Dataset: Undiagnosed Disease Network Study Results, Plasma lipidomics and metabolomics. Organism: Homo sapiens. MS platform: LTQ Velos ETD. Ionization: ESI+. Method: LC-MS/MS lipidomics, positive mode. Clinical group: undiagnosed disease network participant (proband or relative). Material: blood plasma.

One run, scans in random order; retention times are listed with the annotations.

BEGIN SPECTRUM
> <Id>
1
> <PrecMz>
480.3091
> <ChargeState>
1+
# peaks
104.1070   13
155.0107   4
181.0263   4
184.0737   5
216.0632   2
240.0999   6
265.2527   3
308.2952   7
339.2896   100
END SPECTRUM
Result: Fragment formulas: 339.2896 C21H39O3+, 308.2952 C20H38NO+, 240.0999 C8H19NO5P+, 155.0107 C3H8O5P+. Fragments are those of a lysophosphatidylethanolamine. Mass fits LPE 18:1, C23H46NO7P, as [M+H]+. Retention 8.0 min.

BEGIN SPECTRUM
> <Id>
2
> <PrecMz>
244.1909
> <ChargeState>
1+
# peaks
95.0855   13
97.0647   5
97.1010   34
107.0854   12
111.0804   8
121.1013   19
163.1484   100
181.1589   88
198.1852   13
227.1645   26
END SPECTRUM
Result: Composition C13H26NO3+; not identified further. Estimated probability 1.00. Retention 10.3 min.

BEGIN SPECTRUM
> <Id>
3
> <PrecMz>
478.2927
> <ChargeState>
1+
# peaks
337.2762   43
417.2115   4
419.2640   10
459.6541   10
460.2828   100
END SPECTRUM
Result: Level 3: LPE 18:2 | C23H44NO7P | [M+H]+. Retention 7.2 min.

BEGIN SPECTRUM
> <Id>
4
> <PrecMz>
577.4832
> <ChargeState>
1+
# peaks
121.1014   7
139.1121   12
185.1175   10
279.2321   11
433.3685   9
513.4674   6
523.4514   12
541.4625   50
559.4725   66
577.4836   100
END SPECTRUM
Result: Composition C36H65O5+; not identified further. Estimated probability 0.99. Retention 8.6 min.

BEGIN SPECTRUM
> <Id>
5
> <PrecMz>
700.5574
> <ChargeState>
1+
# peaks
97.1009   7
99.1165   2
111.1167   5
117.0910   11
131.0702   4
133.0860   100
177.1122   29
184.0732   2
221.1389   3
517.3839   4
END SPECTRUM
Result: C36H78NO11+; most likely C36H74O11 as [M+NH4]+. No structure assigned. Likely class: Organooxygen compounds. Estimated probability 0.99. Retention 10.0 min.
Chance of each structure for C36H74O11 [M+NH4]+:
  CCCCCCCCCCCCCCCCOCCOCCOCCOCCOCCOCCOCCOCCOCCOCCO: 0.50
  something else: 0.50
